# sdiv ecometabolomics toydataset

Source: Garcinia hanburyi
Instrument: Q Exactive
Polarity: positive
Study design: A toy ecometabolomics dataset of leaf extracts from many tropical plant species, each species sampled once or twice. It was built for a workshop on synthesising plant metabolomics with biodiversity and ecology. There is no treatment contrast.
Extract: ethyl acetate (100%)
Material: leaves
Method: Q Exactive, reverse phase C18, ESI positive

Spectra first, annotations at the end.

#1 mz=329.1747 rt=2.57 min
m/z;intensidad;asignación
83.0497;32;C5H7O+
97.0652;8;C6H9O+
153.0183;56;C7H5O4+
169.1013;37;C13H13+
187.0753;13;C12H11O2+
215.1058;50;
223.1491;8;C17H19+
225.0910;13;C15H13O2+
225.1296;8;
241.1225;96;C16H17O2+
269.1172;64;C17H17O3+
283.1686;12;C19H23O2+
311.1645;61;C20H23O3+
329.1749;100;precursor
#2 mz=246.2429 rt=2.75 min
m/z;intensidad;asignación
57.0708;4;C4H9+
70.0661;7;
71.0863;2;C5H11+
85.1018;1;C6H13+
88.0764;13;
102.0919;4;
106.0868;10;
167.9545;1;
185.9644;4;
202.2163;1;C12H28NO+
228.2326;7;C14H30NO+
246.2429;100;precursor
#3 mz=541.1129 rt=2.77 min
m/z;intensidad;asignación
153.0183;7;C7H5O4+
231.0656;3;C13H11O4+
261.0776;3;
279.0869;2;
311.0568;2;C17H11O6+
359.0903;6;C22H15O5+
379.1550;3;
387.0862;100;C23H15O6+
389.1025;50;C23H17O6+
397.1664;3;
415.0817;98;C24H15O7+
505.1844;2;
523.1965;10;
541.1128;94;precursor
#4 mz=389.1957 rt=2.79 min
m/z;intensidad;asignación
135.0807;71;C9H11O+
137.0960;30;C9H13O+
143.0855;25;C11H11+
147.0805;33;C10H11O+
149.0964;83;C10H13O+
161.0963;37;C11H13O+
175.0756;43;C11H11O2+
223.1483;25;C17H19+
265.1584;53;C19H21O+
283.1682;38;
311.1643;98;C20H23O3+
329.1749;100;C20H25O4+
371.1852;28;C22H27O5+
389.1964;72;precursor
#5 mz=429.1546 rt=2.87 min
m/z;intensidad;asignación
59.0501;8;C3H7O+
269.0446;13;C15H9O5+
285.0395;10;C15H9O6+
297.0393;37;C16H9O6+
298.0468;5;
301.0353;4;
313.0703;2;
339.0855;2;
353.1019;100;C20H17O6+
373.0924;6;C19H17O8+
411.1419;3;
429.1552;15;precursor
#6 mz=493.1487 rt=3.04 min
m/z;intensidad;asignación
69.0708;22;C5H9+
135.0446;9;C8H7O2+
139.0756;15;C8H11O2+
219.0292;100;C11H7O5+
309.0757;17;C18H13O5+
355.0805;26;C19H15O7+
361.0715;15;C21H13O6+
363.0860;13;C21H15O6+
379.0789;10;
407.0766;32;C22H15O8+
425.0885;10;C22H17O9+
447.1452;12;C26H23O7+
475.1376;17;C27H23O8+
493.1489;56;precursor
#7 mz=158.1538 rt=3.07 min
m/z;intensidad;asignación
57.0708;14;C4H9+
58.0660;1;
78.9977;1;
79.0217;1;
80.0253;1;
97.0080;3;
102.0917;43;C5H12NO+
106.9923;4;
116.1072;2;C6H14NO+
125.0025;6;
158.1539;100;precursor
#8 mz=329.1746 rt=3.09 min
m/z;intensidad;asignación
91.0549;14;C7H7+
105.0704;17;C8H9+
129.0701;24;C10H9+
135.0806;53;C9H11O+
137.0962;16;C9H13O+
143.0858;19;C11H11+
147.0806;17;C10H11O+
149.0963;88;C10H13O+
161.0961;14;C11H13O+
171.0806;19;C12H11O+
265.1588;19;C19H21O+
283.1694;31;C19H23O2+
311.1643;24;C20H23O3+
329.1748;100;precursor

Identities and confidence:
1 (329.1747): Composition C20H25O4+; not identified further.
2 (246.2429): Composition C14H32NO2+; not identified further.
3 (541.1129): [M+H]+ of C30H20O10. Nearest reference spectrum Volkensiflavone, O=C1c2c(O)cc(O)cc2OC(c2ccc(O)cc2)C1c1c(O)cc(O)c2c(=O)cc(-c3ccc(O)cc3)oc12; the fit is partial, so an isomer is as likely. Class: Phenylpropanoids and polyketides / Flavonoids.
4 (389.1957): Composition C22H29O6+; not identified further. Estimated probability 0.99.
5 (429.1546): Best ion formula, uncertain: C23H25O8+.
6 (493.1487): Composition C27H25O9+; not identified further.
7 (158.1538): Ion C9H20NO+, likely [M+H]+ of C9H19NO; structure open. Estimated probability 0.95.
8 (329.1746): Composition C20H25O4+; not identified further.
